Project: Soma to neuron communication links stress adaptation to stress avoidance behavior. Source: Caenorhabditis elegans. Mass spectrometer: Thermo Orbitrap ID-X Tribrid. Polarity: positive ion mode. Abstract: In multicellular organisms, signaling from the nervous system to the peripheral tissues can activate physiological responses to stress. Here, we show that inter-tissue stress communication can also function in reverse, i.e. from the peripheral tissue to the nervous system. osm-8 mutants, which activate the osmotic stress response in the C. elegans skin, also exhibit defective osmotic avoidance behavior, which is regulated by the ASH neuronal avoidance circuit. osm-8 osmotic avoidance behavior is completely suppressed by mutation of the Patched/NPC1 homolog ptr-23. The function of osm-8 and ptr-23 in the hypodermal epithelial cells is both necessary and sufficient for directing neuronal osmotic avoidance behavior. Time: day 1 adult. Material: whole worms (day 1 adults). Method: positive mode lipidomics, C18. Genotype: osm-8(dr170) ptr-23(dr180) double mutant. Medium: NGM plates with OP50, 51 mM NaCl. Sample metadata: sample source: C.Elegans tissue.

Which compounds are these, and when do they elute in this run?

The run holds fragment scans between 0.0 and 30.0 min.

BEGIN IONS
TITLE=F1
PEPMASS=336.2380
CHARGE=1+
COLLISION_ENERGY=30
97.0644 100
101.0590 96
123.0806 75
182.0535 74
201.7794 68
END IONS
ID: Composition C16H34NO6+; not identified further. RT 7.5 min.
Fragment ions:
  97.0644: C6H9O+
  101.0590: C5H9O2+
  123.0806: C8H11O+

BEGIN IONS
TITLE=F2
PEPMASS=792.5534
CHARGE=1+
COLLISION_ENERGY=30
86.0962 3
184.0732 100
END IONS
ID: Tentative composition C45H79NO8P+. RT 7.9 min.
Fragment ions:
  184.0732: C5H15NO4P+

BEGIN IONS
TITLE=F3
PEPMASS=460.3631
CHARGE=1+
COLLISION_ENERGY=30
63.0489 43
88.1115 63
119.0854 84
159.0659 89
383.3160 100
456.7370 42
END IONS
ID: Composition C25H50NO6+; not identified further. RT 7.8 min.
Fragment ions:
  119.0854: C9H11+
  159.0659: C7H11O4+
  383.3160: C23H43O4+ (loss of C2H7NO2)

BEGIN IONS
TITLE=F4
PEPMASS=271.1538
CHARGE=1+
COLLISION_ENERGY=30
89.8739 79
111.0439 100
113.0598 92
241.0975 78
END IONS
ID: Composition C14H23O5+; not identified further. Another ion of the same compound would help confirm this. RT 8.1 min.
Fragment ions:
  111.0439: C6H7O2+
  113.0598: C6H9O2+

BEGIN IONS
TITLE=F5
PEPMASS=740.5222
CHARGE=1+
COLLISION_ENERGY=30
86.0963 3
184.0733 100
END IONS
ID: Tentative composition C41H75NO8P+. RT 7.6 min.
Fragment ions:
  184.0733: C5H15NO4P+

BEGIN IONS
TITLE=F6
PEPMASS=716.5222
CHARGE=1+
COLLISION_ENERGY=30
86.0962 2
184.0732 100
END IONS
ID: C39H75NO8P+; most likely C39H74NO8P as [M+H]+. No structure assigned. RT 8.1 min.
Fragment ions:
  184.0732: C5H15NO4P+

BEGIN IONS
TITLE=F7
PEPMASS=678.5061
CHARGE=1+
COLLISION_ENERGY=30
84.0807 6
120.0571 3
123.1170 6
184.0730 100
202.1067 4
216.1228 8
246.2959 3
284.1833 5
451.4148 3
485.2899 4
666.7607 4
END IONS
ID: Fragments are those of a phosphatidylcholine. Mass fits PC 28:0, C36H72NO8P, as [M+H]+. Sum composition; the individual chains are not resolved. RT 7.7 min.
Fragment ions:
  84.0807: C5H10N+
  123.1170: C9H15+
  184.0730: C5H15NO4P+
  202.1067: C9H16NO4+
  216.1228: C10H18NO4+

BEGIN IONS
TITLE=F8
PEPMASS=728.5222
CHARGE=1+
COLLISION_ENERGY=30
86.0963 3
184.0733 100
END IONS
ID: Lipid PC 32:3 (C40H74NO8P, [M+H]+); chains and positions are not fixed. RT 7.9 min.
Fragment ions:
  184.0733: C5H15NO4P+

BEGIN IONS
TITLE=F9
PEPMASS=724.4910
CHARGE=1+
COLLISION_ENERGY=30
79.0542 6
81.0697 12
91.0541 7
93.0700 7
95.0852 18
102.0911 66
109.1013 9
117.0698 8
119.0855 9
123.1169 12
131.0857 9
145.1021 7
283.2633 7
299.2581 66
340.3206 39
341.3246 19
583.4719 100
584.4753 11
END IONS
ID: Level 3: PE 35:5 | C40H70NO8P | [M+H]+. RT 8.6 min.
Fragment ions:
  79.0542: C6H7+
  81.0697: C6H9+
  91.0541: C7H7+
  93.0700: C7H9+
  95.0852: C7H11+
  102.0911: C5H12NO+
  109.1013: C8H13+
  117.0698: C9H9+
  119.0855: C9H11+
  123.1169: C9H15+
  131.0857: C10H11+
  283.2633: C18H35O2+
  299.2581: C18H35O3+
  340.3206: C21H42NO2+
  583.4719: C38H63O4+

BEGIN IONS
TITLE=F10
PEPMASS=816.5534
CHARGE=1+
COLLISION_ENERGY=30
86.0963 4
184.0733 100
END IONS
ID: Tentative composition C47H79NO8P+. RT 7.7 min.
Fragment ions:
  184.0733: C5H15NO4P+

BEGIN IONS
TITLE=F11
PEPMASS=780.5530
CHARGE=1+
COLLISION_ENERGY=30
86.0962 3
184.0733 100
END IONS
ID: C44H79NO8P+; most likely C44H78NO8P as [M+H]+. No structure assigned. Class: Glycerophospholipids. RT 8.7 min.
Fragment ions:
  184.0733: C5H15NO4P+

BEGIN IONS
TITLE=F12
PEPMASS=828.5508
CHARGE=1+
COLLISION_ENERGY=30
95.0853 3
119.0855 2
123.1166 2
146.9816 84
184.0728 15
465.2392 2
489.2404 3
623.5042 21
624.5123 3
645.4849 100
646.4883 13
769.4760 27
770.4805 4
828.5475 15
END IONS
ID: C46H80NNaO8P+; most likely C46H80NO8P as [M+Na]+. No structure assigned. Class: Glycerophospholipids. RT 8.8 min.
Fragment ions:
  146.9816: C2H5NaO4P+
  623.5042: C41H67O4+
  769.4760: C43H71NaO8P+ (loss of C3H9N)
  828.5475: precursor

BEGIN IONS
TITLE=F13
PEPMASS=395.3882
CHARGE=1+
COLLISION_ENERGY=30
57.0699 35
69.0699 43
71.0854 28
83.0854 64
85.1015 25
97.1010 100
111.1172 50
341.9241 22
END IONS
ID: Composition C26H51O2+; not identified further. RT 8.2 min.
Fragment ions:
  57.0699: C4H9+
  69.0699: C5H9+
  71.0854: C5H11+
  83.0854: C6H11+
  85.1015: C6H13+
  97.1010: C7H13+
  111.1172: C8H15+

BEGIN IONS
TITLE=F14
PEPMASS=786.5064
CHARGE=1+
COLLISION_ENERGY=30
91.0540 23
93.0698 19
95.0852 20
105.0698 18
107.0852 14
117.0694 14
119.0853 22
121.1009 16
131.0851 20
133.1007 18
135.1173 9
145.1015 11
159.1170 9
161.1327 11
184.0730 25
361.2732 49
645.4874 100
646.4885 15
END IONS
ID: Composition C45H73NO8P+; not identified further. Class: Glycerophospholipids. RT 7.8 min.
Fragment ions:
  91.0540: C7H7+
  93.0698: C7H9+
  95.0852: C7H11+
  105.0698: C8H9+
  107.0852: C8H11+
  117.0694: C9H9+
  119.0853: C9H11+
  121.1009: C9H13+
  131.0851: C10H11+
  133.1007: C10H13+
  135.1173: C10H15+
  145.1015: C11H13+
  159.1170: C12H15+
  161.1327: C12H17+
  184.0730: C5H15NO4P+
  361.2732: C23H37O3+
  645.4874: C43H65O4+

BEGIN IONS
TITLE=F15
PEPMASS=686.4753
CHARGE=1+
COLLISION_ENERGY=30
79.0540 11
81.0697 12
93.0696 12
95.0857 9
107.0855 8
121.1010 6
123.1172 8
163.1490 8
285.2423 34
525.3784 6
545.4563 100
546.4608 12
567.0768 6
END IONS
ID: Lipid: PE 32:3 (C37H68NO8P, [M+H]+). Only the total of carbons and double bonds is known. RT 8.4 min.
Fragment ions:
  79.0540: C6H7+
  81.0697: C6H9+
  93.0696: C7H9+
  95.0857: C7H11+
  107.0855: C8H11+
  121.1010: C9H13+
  123.1172: C9H15+
  285.2423: C17H33O3+
  545.4563: C35H61O4+

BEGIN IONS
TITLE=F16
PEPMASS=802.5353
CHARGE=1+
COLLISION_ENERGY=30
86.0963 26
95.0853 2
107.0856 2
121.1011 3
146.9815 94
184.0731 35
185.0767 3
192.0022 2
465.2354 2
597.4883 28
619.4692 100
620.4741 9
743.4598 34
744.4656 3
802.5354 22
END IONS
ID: C44H78NNaO8P+; most likely C44H78NO8P as [M+Na]+. No structure assigned. RT 8.3 min.
Fragment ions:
  86.0963: C5H12N+
  146.9815: C2H5NaO4P+
  597.4883: C39H65O4+
  743.4598: C41H69NaO8P+ (loss of C3H9N)
  802.5354: precursor

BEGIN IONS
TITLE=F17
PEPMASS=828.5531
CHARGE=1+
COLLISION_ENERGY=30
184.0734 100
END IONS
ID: C48H79NO8P+; most likely C48H78NO8P as [M+H]+. No structure assigned. RT 7.7 min.
Fragment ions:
  184.0734: C5H15NO4P+

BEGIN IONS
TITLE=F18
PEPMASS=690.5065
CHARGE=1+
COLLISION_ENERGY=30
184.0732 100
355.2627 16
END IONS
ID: Level 3: PC 29:1 | C37H72NO8P | [M+H]+. RT 7.8 min.
Fragment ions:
  184.0732: C5H15NO4P+
  355.2627: C24H35O2+

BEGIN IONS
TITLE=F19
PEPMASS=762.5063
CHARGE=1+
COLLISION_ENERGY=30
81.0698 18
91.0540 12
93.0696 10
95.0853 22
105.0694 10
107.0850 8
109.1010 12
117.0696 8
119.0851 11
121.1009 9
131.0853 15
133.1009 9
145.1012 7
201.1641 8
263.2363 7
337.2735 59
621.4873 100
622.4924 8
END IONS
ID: Fragments are those of a phosphatidylethanolamine. Mass fits PE 38:7, C43H72NO8P, as [M+H]+. RT 8.6 min.
Fragment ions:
  81.0698: C6H9+
  91.0540: C7H7+
  93.0696: C7H9+
  95.0853: C7H11+
  105.0694: C8H9+
  107.0850: C8H11+
  109.1010: C8H13+
  117.0696: C9H9+
  119.0851: C9H11+
  121.1009: C9H13+
  131.0853: C10H11+
  133.1009: C10H13+
  145.1012: C11H13+
  201.1641: C15H21+
  263.2363: C18H31O+
  337.2735: C21H37O3+
  621.4873: C41H65O4+

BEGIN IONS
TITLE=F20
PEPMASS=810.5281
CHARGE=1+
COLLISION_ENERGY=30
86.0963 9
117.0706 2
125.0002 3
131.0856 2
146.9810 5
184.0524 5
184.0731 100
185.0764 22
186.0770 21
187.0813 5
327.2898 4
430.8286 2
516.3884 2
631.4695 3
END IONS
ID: Composition C44H77NO10P+; not identified further. RT 8.8 min.
Fragment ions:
  86.0963: C5H12N+
  184.0731: C5H15NO4P+
  327.2898: C20H39O3+
Candidates, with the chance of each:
  CCCCCCCCCCCCCCCC(=O)OCC(COP(=O)([O-])OCC[N+](C)(C)C)OC(=O)CCCC=CCC1C=CC(=O)C1=CC1OC1CCCCC as [M+H]+ (0.10)
  CCCCCC(=O)C=CC=CCCCCCCCC(=O)OCC(COP(=O)(O)OCC[N+](C)(C)C)OC(=O)CCCCCCCCc1oc(CCC)c(C)c1C as [M+H]+ (0.09)
  CCC=CCC(O)C=CC=CCCCCCCCC(=O)OC(COC(=O)CCCCCCCCc1oc(CCC)c(C)c1C)COP(=O)(O)OCC[N+](C)(C)C as [M+H]+ (0.07)
  CCC=CCC=CC=CC(O)CCCCCCCC(=O)OC(COC(=O)CCCCCCCCc1oc(CCC)c(C)c1C)COP(=O)(O)OCC[N+](C)(C)C as [M+H]+ (0.07)
  CCCCCC=CC=CC(=O)CCCCCCCC(=O)OCC(COP(=O)(O)OCC[N+](C)(C)C)OC(=O)CCCCCCCCc1oc(CCC)c(C)c1C as [M+H]+ (0.07)
  other (0.60)

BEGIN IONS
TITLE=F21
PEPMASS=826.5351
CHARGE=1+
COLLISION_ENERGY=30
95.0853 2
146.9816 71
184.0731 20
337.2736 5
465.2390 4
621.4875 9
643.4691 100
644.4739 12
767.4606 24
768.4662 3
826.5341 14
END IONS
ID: C46H78NNaO8P+; most likely C46H78NO8P as [M+Na]+. No structure assigned. Class: Glycerophospholipids. RT 7.9 min.
Fragment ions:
  146.9816: C2H5NaO4P+
  337.2736: C21H37O3+
  621.4875: C41H65O4+
  767.4606: C43H69NaO8P+ (loss of C3H9N)
  826.5341: precursor

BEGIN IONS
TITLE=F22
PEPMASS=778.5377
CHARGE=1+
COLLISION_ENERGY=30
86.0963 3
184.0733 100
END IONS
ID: C44H77NO8P+; most likely C44H76NO8P as [M+H]+. No structure assigned. Class: Glycerophospholipids. RT 7.6 min.
Fragment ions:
  184.0733: C5H15NO4P+

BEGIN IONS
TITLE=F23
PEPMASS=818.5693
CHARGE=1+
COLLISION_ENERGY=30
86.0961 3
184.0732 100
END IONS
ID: C47H81NO8P+; most likely C47H80NO8P as [M+H]+. No structure assigned. Class: Glycerophospholipids. RT 8.5 min.
Fragment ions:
  184.0732: C5H15NO4P+

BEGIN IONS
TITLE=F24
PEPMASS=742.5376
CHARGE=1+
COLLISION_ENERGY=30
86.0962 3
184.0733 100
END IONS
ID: C41H77NO8P+; most likely C41H76NO8P as [M+H]+. No structure assigned. Class: Glycerophospholipids. RT 8.6 min.
Fragment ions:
  184.0733: C5H15NO4P+

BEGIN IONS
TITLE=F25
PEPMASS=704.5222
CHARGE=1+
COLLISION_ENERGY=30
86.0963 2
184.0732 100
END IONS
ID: C38H75NO8P+; most likely C38H74NO8P as [M+H]+. No structure assigned. Class: Glycerophospholipids. RT 8.5 min.
Fragment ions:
  184.0732: C5H15NO4P+

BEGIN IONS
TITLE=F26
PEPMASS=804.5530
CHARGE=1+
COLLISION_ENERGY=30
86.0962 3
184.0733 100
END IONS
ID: Lipid PC 38:7 (C46H78NO8P, [M+H]+); chains and positions are not fixed. RT 8.0 min.
Fragment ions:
  184.0733: C5H15NO4P+
